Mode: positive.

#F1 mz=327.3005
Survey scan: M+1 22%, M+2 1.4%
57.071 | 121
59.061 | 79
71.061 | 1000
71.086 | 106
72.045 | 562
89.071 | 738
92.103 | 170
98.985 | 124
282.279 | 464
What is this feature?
C19H39N2O2+; most likely C19H38N2O2 as [M+H]+. No structure assigned. (p = 0.93). Retention time: 115 s. CE 30.
Peaks:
282.279: C18H36NO+
89.071: C3H9N2O+
72.045: C3H6NO+
71.086: C5H11+
71.061: C3H7N2+
59.061: C2H7N2+
57.071: C4H9+
Candidates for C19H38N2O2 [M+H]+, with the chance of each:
CCCCCCCCCCCCCCCC(=O)NCCNC=O (in silico) 7%
N-(3-amino-3-oxopropyl)hexadecanamide, CCCCCCCCCCCCCCCC(=O)NCCC(N)=O 4%
not listed 89%

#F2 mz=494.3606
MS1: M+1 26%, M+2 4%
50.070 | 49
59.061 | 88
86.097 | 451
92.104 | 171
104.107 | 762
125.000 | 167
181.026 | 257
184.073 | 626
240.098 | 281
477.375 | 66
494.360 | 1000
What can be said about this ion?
C25H53NO6P+; most likely C25H52NO6P as [M+H]+. No structure assigned. Class: Glycerophospholipids. (p = 0.97). Retention time: 114 s. CE 30.
Peaks:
494.360: C25H53NO6P+ precursor
184.073: C5H15NO4P+
181.026: C5H10O5P+
125.000: C2H6O4P+
104.107: C5H14NO+
86.097: C5H12N+

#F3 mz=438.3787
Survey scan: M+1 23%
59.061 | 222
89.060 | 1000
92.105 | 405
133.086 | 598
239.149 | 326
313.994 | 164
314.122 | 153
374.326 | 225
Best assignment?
Ion formula C23H52NO6+; adduct and structure open. Class: Organooxygen compounds. (p = 0.99). Retention time: 107 s. CE 30.
Peaks:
374.326: C21H44NO4+
239.149: C10H23O6+

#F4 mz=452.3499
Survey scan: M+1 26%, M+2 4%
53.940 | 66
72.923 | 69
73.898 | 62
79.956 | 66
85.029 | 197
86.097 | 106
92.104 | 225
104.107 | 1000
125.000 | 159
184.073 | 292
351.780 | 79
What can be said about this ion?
C23H51NO5P+; most likely C23H50NO5P as [M+H]+. No structure assigned. (p = 0.90). Retention time: 109 s. CE 30.
Peaks:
184.073: C5H15NO4P+
125.000: C2H6O4P+
104.107: C5H14NO+
86.097: C5H12N+
85.029: C4H5O2+

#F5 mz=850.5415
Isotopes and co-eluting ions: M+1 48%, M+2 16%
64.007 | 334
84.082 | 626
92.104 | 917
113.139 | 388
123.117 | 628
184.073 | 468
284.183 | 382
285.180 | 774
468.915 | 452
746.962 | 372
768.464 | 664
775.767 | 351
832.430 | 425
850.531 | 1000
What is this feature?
Fragments are those of a phosphatidylcholine. Mass fits PC 42:12, C50H76NO8P, as [M+H]+. Sum composition; the individual chains are not resolved. Retention time: 107 s. CE 30.
Peaks:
850.531: C50H77NO8P+ precursor
768.464: C44H67NO8P+
184.073: C9H12O4+•
123.117: C9H15+
84.082: C5H10N+

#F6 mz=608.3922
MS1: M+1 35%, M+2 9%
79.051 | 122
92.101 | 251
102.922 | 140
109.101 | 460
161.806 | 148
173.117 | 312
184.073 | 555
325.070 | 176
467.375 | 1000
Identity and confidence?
Ion formula C30H59NO9P+; adduct and structure open. Class: Glycerophospholipids. (p = 0.92). Retention time: 114 s. CE 30.
Peaks:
467.375: C28H51O5+
325.070: C11H18O9P+
184.073: C5H15NO4P+
173.117: C9H17O3+
109.101: C8H13+

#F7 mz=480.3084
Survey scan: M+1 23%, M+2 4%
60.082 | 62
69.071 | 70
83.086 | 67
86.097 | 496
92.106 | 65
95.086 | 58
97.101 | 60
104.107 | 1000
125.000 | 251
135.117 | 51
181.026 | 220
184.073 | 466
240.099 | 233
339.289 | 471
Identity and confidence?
Ion formula C23H47NO7P+; adduct and structure open. Class: Glycerophospholipids. (p = 1.00). Retention time: 106 s. CE 30.
Peaks:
240.099: C8H19NO5P+
184.073: C5H15NO4P+
181.026: C5H10O5P+
135.117: C10H15+
125.000: C2H6O4P+
104.107: C5H14NO+
97.101: C7H13+
95.086: C7H11+
86.097: C5H12N+
83.086: C6H11+
69.071: C5H9+
60.082: C3H10N+

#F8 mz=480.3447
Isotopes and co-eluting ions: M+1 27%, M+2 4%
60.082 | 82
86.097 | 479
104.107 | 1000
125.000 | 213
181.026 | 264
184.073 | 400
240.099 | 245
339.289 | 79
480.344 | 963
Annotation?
C24H51NO6P+; most likely C24H50NO6P as [M+H]+. No structure assigned. Class: Glycerophospholipids. (p = 0.96). Retention time: 107 s. CE 30.
Peaks:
480.344: C24H51NO6P+ precursor
339.289: C21H39O3+
184.073: C5H15NO4P+
181.026: C5H10O5P+
125.000: C2H6O4P+
104.107: C5H14NO+
86.097: C5H12N+
60.082: C3H10N+

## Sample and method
Species: Homo sapiens
Instrument: Thermo Q Exactive Orbitrap
Study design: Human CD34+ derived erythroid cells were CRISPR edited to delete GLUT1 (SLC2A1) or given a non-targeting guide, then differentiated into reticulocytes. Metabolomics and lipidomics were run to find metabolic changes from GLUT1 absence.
Method: lipidomics, positive mode
Material: cultured CD34+-derived reticulocytes
Extract: MeOH:MeCN:H2O (5:3:2)
Project: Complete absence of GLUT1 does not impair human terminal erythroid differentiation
